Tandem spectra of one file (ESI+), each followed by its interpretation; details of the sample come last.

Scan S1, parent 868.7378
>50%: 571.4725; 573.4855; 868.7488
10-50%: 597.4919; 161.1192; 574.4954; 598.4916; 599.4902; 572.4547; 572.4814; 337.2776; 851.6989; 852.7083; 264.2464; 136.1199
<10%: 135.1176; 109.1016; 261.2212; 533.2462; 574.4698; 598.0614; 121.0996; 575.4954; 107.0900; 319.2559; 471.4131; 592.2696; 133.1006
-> Lipid: TG 52:6 (C55H94O6, [M+NH4]+). Retention 461 s. Energy setting: 20.
Annotated peaks: 868.7488: C55H98NO6+ precursor; 852.7083: C54H94NO6+ (loss of CH4); 599.4902: C38H65NO4+•; 597.4919: C39H65O4+; 574.4954: C37H66O4+•; 572.4814: C37H64O4+•; 571.4725: C37H63O4+; 337.2776: C24H35N+•; 261.2212: C18H29O+; 109.1016: C8H13+

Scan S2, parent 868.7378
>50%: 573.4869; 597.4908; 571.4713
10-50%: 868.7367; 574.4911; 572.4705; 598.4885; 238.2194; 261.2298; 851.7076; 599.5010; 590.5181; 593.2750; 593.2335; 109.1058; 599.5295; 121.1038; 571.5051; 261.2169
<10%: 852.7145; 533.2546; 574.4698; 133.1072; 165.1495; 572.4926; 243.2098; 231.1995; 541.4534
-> Ion formula C55H98NO6+; adduct and structure open. Likely class: Glycerolipids. Estimated probability 1.00. Retention 462 s. Energy setting: 20.
Annotated peaks: 868.7367: C55H98NO6+ precursor; 852.7145: C54H94NO6+ (loss of CH4); 598.4885: C38H64NO4+; 597.4908: C39H65O4+; 590.5181: C37H68NO4+; 573.4869: C37H65O4+; 572.4926: C33H66NO6+; 572.4705: C36H62NO4+; 571.4713: C37H63O4+

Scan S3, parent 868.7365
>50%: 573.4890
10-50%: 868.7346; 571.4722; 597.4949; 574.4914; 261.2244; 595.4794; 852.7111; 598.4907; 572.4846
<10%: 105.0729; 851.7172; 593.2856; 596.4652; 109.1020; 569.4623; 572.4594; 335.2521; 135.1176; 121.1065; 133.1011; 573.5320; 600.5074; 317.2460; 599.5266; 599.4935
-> Ion formula C55H98NO6+; adduct and structure open. Likely class: Glycerolipids. Estimated probability 0.99. Retention 462 s. Energy setting: 20.
Annotated peaks: 868.7346: C55H98NO6+ precursor; 852.7111: C54H94NO6+ (loss of CH4); 851.7172: C55H95O6+ (loss of NH3); 599.5266: C36H71O6+; 595.4794: C35H65NO6+•; 573.4890: C37H65O4+; 572.4846: C37H64O4+•; 571.4722: C37H63O4+; 569.4623: C37H61O4+; 133.1011: C10H13+; 109.1020: C8H13+

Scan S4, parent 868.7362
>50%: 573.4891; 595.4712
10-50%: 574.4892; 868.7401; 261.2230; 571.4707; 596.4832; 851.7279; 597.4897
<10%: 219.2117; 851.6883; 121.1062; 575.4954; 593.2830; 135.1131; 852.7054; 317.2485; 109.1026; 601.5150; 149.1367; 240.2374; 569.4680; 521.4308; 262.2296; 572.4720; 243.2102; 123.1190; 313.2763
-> Ion formula C55H98NO6+; adduct and structure open. Likely class: Glycerolipids. Estimated probability 1.00. Retention 464 s. Energy setting: 20.
Annotated peaks: 868.7401: C55H98NO6+ precursor; 852.7054: C54H94NO6+ (loss of CH4); 597.4897: C39H65O4+; 596.4832: C39H64O4+•; 595.4712: C39H63O4+; 574.4892: C36H64NO4+; 573.4891: C37H65O4+; 571.4707: C37H63O4+; 317.2485: C21H33O2+; 313.2763: C19H37O3+; 261.2230: C18H29O+; 243.2102: C18H27+; 219.2117: C16H27+; 109.1026: C8H13+

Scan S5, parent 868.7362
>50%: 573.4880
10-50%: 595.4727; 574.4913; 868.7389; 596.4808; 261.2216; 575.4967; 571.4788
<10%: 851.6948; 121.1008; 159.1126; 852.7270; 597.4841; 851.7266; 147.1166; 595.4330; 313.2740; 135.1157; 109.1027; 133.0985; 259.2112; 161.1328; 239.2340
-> Level 3: TG 52:6 | C55H94O6 | [M+NH4]+. Retention 464 s. Energy setting: 20.
Annotated peaks: 868.7389: C55H98NO6+ precursor; 596.4808: C39H64O4+•; 595.4727: C39H63O4+; 573.4880: C37H65O4+; 313.2740: C19H37O3+; 261.2216: C18H29O+; 161.1328: C12H17+; 147.1166: C11H15+; 109.1027: C8H13+

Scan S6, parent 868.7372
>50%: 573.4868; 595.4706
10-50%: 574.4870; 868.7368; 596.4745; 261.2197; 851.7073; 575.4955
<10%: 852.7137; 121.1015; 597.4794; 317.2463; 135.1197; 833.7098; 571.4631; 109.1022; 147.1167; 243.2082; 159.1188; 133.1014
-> Ion formula C55H98NO6+; adduct and structure open. Likely class: Glycerolipids. Estimated probability 1.00. Retention 465 s. Energy setting: 20.
Annotated peaks: 868.7368: C55H98NO6+ precursor; 852.7137: C54H94NO6+ (loss of CH4); 833.7098: C55H93O5+ (loss of H2O + NH3); 595.4706: C39H63O4+; 575.4955: C36H65NO4+•; 574.4870: C36H64NO4+; 573.4868: C37H65O4+; 147.1167: C11H15+; 133.1014: C10H13+; 109.1022: C8H13+

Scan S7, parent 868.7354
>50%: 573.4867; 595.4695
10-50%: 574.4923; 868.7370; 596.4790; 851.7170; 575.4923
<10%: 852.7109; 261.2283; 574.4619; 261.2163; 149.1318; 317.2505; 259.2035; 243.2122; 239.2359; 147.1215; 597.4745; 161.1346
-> triacylglycerol; TG 52:6; C55H94O6; [M+NH4]+. Retention 466 s. Energy setting: 20.
Annotated peaks: 868.7370: C55H98NO6+ precursor; 852.7109: C54H94NO6+ (loss of CH4); 851.7170: C55H95O6+ (loss of NH3); 596.4790: C39H64O4+•; 573.4867: C37H65O4+; 317.2505: C21H33O2+; 243.2122: C18H27+

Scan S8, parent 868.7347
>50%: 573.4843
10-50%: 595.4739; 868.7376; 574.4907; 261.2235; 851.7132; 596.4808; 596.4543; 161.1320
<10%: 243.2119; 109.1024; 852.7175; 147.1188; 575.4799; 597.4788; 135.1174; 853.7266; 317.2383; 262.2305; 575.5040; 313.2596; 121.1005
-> Level 3: TG 52:6 | C55H94O6 | [M+NH4]+. Retention 468 s. Energy setting: 20.
Annotated peaks: 868.7376: C55H98NO6+ precursor; 851.7132: C55H95O6+ (loss of NH3); 596.4808: C39H64O4+•; 595.4739: C39H63O4+; 575.5040: C37H67O4+; 261.2235: C18H29O+; 243.2119: C18H27+; 161.1320: C12H17+; 109.1024: C8H13+

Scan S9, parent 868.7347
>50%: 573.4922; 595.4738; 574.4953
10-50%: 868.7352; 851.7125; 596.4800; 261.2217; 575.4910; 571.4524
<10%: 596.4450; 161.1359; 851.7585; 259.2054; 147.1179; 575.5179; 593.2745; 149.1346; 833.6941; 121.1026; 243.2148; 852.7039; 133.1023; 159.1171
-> [M+NH4]+ of TG 52:6, C55H94O6 (rule-based lipid annotation). Retention 469 s. Energy setting: 20.
Annotated peaks: 868.7352: C55H98NO6+ precursor; 851.7125: C55H95O6+ (loss of NH3); 595.4738: C39H63O4+; 575.5179: C41H67O+; 575.4910: C36H65NO4+•; 574.4953: C37H66O4+•; 573.4922: C37H65O4+; 261.2217: C18H29O+; 259.2054: C18H27O+; 159.1171: C12H15+; 147.1179: C11H15+; 133.1023: C10H13+

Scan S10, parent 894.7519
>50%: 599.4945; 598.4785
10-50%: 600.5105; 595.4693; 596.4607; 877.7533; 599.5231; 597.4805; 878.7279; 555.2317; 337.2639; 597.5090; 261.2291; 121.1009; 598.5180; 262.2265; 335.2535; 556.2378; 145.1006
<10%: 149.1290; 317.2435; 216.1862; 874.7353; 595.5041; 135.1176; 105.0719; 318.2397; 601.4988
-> Ion formula C57H100NO6+; adduct and structure open. Likely class: Glycerolipids. Estimated probability 0.99. Retention 473 s. Energy setting: 20.
Annotated peaks: 878.7279: C56H96NO6+ (loss of CH4); 877.7533: C57H99NO5+•; 600.5105: C39H68O4+•; 599.5231: C36H71O6+; 599.4945: C38H65NO4+•; 597.5090: C36H69O6+; 597.4805: C38H63NO4+•; 337.2639: C20H35NO3+•

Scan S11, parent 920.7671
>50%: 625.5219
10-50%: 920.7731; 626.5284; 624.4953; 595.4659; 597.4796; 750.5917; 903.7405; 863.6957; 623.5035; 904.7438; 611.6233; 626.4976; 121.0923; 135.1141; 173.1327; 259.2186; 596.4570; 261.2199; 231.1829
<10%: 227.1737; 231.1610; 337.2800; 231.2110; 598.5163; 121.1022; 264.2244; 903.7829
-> Ion formula C59H102NO6+; adduct and structure open. Likely class: Glycerolipids. Estimated probability 0.98. Retention 475 s. Energy setting: 20.
Annotated peaks: 920.7731: C59H102NO6+ precursor; 904.7438: C58H98NO6+ (loss of CH4); 626.5284: C41H70O4+•; 626.4976: C40H66O5+•; 625.5219: C41H69O4+; 623.5035: C41H67O4+; 597.4796: C38H63NO4+•; 595.4659: C38H61NO4+•; 231.2110: C17H27+; 231.1610: C12H23O4+; 173.1327: C13H17+

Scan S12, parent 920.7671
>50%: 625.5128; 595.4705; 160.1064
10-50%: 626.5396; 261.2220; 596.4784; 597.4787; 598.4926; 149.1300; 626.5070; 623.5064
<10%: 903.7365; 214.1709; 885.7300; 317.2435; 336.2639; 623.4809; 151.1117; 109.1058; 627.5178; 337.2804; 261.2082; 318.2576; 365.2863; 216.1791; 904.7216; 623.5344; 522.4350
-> Ion formula C59H102NO6+; adduct and structure open. Likely class: Glycerolipids. Estimated probability 0.98. Retention 476 s. Energy setting: 20.
Annotated peaks: 626.5396: C37H72NO6+; 625.5128: C40H67NO4+•; 623.5064: C41H67O4+; 597.4787: C38H63NO4+•; 596.4784: C39H64O4+•; 595.4705: C39H63O4+; 522.4350: C35H56NO2+; 365.2863: C26H37O+; 261.2220: C18H29O+; 261.2082: C14H29O4+; 151.1117: C10H15O+

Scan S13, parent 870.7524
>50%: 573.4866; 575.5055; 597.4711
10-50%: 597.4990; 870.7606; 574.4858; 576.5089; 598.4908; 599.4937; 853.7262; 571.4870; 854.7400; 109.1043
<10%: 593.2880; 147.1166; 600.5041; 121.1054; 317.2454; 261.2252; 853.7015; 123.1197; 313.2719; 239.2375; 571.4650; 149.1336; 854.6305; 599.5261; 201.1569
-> Ion formula C55H100NO6+; adduct and structure open. Likely class: Glycerolipids. Estimated probability 0.99. Retention 479 s. Energy setting: 20.
Annotated peaks: 870.7606: C55H100NO6+ precursor; 854.7400: C55H98O6+•; 853.7262: C55H97O6+ (loss of NH3); 600.5041: C38H66NO4+; 599.5261: C36H71O6+; 599.4937: C38H65NO4+•; 575.5055: C37H67O4+; 574.4858: C36H64NO4+; 573.4866: C37H65O4+; 239.2375: C16H31O+; 149.1336: C11H17+; 147.1166: C11H15+

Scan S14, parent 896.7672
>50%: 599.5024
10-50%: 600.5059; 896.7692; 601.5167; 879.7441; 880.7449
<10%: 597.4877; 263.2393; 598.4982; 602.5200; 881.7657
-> Level 3: TG 54:6 | C57H98O6 | [M+NH4]+. Retention 482 s. Energy setting: 20.
Annotated peaks: 896.7692: C57H102NO6+ precursor; 880.7449: C56H98NO6+ (loss of CH4); 879.7441: C57H99O6+ (loss of NH3); 599.5024: C39H67O4+; 597.4877: C39H65O4+; 263.2393: C18H31O+

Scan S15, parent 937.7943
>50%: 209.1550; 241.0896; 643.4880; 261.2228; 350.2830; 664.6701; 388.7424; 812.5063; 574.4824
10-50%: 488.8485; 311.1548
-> Ion formula C59H105N2O6+; adduct and structure open. This ion alone may not settle the call. Estimated probability 0.95. Retention 484 s. Energy setting: 20.
Annotated peaks: 664.6701: C46H84N2+•; 643.4880: C39H65NO6+•; 574.4824: C36H64NO4+; 350.2830: C22H38O3+•; 311.1548: C22H19N2+; 261.2228: C18H29O+; 241.0896: C18H11N+•; 209.1550: C13H21O2+

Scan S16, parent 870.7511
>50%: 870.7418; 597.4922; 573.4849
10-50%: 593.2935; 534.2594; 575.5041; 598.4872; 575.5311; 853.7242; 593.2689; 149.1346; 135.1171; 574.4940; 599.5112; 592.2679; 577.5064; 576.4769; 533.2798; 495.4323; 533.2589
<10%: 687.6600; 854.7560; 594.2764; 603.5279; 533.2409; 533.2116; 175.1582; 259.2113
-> Formula only (level 4): ion C55H100NO6+; adduct uncertain. Retention 487 s. Energy setting: 20.
Annotated peaks: 687.6600: C45H85NO3+•; 603.5279: C38H69NO4+•; 598.4872: C38H64NO4+; 597.4922: C39H65O4+; 577.5064: C36H67NO4+•; 576.4769: C36H64O5+•; 575.5041: C37H67O4+; 574.4940: C37H66O4+•

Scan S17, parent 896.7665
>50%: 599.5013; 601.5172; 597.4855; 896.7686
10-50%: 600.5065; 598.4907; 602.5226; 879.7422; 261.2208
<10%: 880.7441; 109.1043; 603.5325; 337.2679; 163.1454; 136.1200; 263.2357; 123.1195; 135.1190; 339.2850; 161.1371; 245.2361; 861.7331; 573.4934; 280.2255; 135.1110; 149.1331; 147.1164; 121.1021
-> [M+NH4]+ of TG 54:6, C57H98O6 (rule-based lipid annotation). Retention 488 s. Energy setting: 20.
Annotated peaks: 896.7686: C57H102NO6+ precursor; 879.7422: C57H99O6+ (loss of NH3); 861.7331: C57H97O5+ (loss of H2O + NH3); 573.4934: C37H65O4+; 261.2208: C18H29O+; 149.1331: C11H17+; 147.1164: C11H15+

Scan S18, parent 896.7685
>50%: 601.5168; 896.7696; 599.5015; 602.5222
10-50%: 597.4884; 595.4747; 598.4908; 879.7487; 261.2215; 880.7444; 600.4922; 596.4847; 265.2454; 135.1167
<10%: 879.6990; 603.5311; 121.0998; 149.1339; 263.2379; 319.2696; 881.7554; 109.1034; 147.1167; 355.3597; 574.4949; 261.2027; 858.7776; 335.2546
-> Lipid: TG 54:6 (C57H98O6, [M+NH4]+). Sum composition; the individual chains are not resolved. Retention 489 s. Energy setting: 20.
Annotated peaks: 896.7696: C57H102NO6+ precursor; 880.7444: C56H98NO6+ (loss of CH4); 879.7487: C57H99O6+ (loss of NH3); 597.4884: C39H65O4+; 596.4847: C39H64O4+•; 595.4747: C39H63O4+; 355.3597: C23H47O2+; 263.2379: C18H31O+; 261.2215: C18H29O+; 149.1339: C11H17+; 147.1167: C11H15+

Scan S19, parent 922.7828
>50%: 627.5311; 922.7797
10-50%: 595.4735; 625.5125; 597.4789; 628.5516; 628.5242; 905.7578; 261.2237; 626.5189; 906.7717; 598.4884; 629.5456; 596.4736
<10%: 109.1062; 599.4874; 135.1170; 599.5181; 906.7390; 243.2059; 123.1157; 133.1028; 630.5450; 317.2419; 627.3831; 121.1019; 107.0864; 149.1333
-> Precursor ion composition C59H104NO6+; no structure assigned. Retention 491 s. Energy setting: 20.
Annotated peaks: 922.7797: C59H104NO6+ precursor; 906.7717: C59H102O6+•; 905.7578: C59H101O6+ (loss of NH3); 630.5450: C40H72NO4+; 628.5516: C37H74NO6+; 626.5189: C40H68NO4+; 625.5125: C40H67NO4+•; 598.4884: C38H64NO4+; 597.4789: C38H63NO4+•; 596.4736: C38H62NO4+; 595.4735: C39H63O4+; 261.2237: C18H29O+; 149.1333: C11H17+; 133.1028: C10H13+; 107.0864: C8H11+

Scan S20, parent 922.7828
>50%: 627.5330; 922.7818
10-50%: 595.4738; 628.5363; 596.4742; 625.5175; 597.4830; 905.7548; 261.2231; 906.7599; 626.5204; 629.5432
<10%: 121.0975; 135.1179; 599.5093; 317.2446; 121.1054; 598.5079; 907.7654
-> Precursor ion composition C59H104NO6+; no structure assigned. Retention 491 s. Energy setting: 20.
Annotated peaks: 922.7818: C59H104NO6+ precursor; 906.7599: C58H100NO6+ (loss of CH4); 629.5432: C40H71NO4+•; 627.5330: C41H71O4+; 626.5204: C40H68NO4+; 625.5175: C41H69O4+; 599.5093: C39H67O4+; 598.5079: C35H68NO6+; 595.4738: C39H63O4+; 261.2231: C18H29O+

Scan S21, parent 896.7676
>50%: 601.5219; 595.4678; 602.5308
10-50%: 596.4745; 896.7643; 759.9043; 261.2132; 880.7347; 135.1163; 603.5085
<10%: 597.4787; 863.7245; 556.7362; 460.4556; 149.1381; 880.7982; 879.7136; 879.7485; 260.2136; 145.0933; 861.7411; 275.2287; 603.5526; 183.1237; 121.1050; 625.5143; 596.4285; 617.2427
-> C57H102NO6+; most likely C57H98O6 as [M+NH4]+. No structure assigned. Likely class: Glycerolipids. Estimated probability 0.98. Retention 493 s. Energy setting: 20.
Annotated peaks: 896.7643: C57H102NO6+ precursor; 879.7485: C57H99O6+ (loss of NH3); 861.7411: C57H97O5+ (loss of H2O + NH3); 603.5526: C43H71O+; 602.5308: C39H70O4+•; 601.5219: C39H69O4+; 460.4556: C31H58NO+

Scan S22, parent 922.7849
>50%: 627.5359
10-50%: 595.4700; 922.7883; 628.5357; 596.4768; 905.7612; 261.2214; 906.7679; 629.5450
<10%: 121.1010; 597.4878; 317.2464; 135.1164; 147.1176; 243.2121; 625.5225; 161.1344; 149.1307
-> Ion formula C59H104NO6+; adduct and structure open. Likely class: Glycerolipids. Estimated probability 1.00. Retention 494 s. Energy setting: 20.
Annotated peaks: 922.7883: C59H104NO6+ precursor; 906.7679: C59H102O6+•; 905.7612: C59H101O6+ (loss of NH3); 628.5357: C40H70NO4+; 627.5359: C41H71O4+; 625.5225: C41H69O4+; 597.4878: C39H65O4+; 261.2214: C18H29O+; 243.2121: C18H27+; 147.1176: C11H15+

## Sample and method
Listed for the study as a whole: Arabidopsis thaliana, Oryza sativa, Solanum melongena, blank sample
Acquired on: Waters XEVO-G2QTOF
Data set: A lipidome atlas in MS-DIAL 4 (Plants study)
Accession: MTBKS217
